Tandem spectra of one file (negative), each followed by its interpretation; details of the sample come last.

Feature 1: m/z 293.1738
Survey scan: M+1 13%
{"peaks": [[236.1034,999,"C13H16O4-•"],[221.1526,734,"C14H21O2-"],[293.1754,417,"precursor"],[220.1447,177,"C14H20O2-•"],[249.1838,35],[249.2176,27],[147.0597,21],[80.0834,21]]}
Ion formula C17H25O4-; adduct and structure open. Observed at 3.3 min. Collision energy 25.

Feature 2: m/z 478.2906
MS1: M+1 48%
{"peaks": [[281.2466,999,"C18H33O2-"],[478.2900,370,"precursor"],[196.0358,76,"C5H11NO5P-"],[281.2108,33],[78.9572,31],[182.0162,26]]}
LPE 18:1, C23H46NO7P, [M-H]-; lysophosphatidylethanolamine by its class-specific fragments. Observed at 3.0 min. Collision energy 25.

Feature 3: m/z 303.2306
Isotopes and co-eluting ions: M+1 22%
{"peaks": [[303.2307,999,"precursor"],[259.2412,91,"C19H31-"],[205.1941,17,"C15H25-"],[227.7533,11],[125.0960,6,"C8H13O-"],[283.0593,6],[110.9267,6],[166.9218,6],[141.8477,6],[207.8153,5]]}
[M-H]- of FA 20:4, C20H32O2. Observed at 3.2 min. Collision energy 25.

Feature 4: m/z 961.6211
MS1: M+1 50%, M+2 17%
{"peaks": [[480.3060,999,"C23H47NO7P-"],[283.2619,821,"C18H35O2-"],[196.0360,67,"C5H11NO5P-"],[679.1646,35],[283.2259,35],[187.0184,27],[197.1895,26],[214.0452,26],[417.2163,24]]}
Ion formula C46H95N2O14P2-; adduct and structure open. Likely class: Glycerophospholipids. Observed at 3.2 min. Collision energy 25.

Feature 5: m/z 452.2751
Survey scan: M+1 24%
{"peaks": [[255.2311,999,"C16H31O2-"],[452.2733,320,"precursor"],[196.0367,104,"C5H11NO5P-"],[338.8388,26],[214.0467,26],[152.9135,21]]}
[M-H]- of LPE 16:0, C21H44NO7P (rule-based lipid annotation). Observed at 3.1 min. Collision energy 25.

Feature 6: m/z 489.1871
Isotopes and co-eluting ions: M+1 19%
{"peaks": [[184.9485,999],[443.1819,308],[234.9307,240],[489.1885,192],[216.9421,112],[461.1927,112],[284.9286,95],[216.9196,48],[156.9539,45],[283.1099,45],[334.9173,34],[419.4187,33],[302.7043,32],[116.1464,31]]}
Not annotated. Observed at 3.3 min. Collision energy 25.

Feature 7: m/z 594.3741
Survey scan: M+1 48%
{"peaks": [[309.2777,999,"C20H37O2-"],[534.3529,854,"C27H53NO7P-"],[548.2836,181],[131.0331,103,"C5H7O4-"],[283.2636,68],[224.0679,61,"C7H15NO5P-"],[534.4453,40],[552.3348,37],[264.0130,35],[196.0360,34],[480.3046,34]]}
lysophosphatidylcholine; LPC 20:1; C28H56NO7P; [M+HCOO]-. Observed at 3.1 min. Collision energy 25.

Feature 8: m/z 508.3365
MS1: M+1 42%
{"peaks": [[283.2621,999,"C18H35O2-"],[508.3372,366,"precursor"],[224.0674,86,"C7H15NO5P-"],[242.0781,25]]}
Likely formula C25H52NO7P ([M-H]-, ion C25H51NO7P-). Observed at 3.1 min. Collision energy 25.
Candidates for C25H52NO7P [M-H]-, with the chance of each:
- 0.47 CCCCCCCCCCCCCCCCCC(=O)OCC(O)COP(=O)(O)OCCN(C)C
- 0.53 something else

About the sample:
Acquired on: Thermo Q Exactive Plus Orbitrap
Preparation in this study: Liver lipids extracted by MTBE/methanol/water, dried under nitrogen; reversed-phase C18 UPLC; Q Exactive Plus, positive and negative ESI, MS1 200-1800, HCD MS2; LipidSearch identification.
Method: negative mode, reversed phase C18
Run type: pooled QC
Sample: chromatography: Reversed phase; ACQUITY UPLC CSH C18 (100 x 2.1mm,1.7um); material: Liver
Dataset: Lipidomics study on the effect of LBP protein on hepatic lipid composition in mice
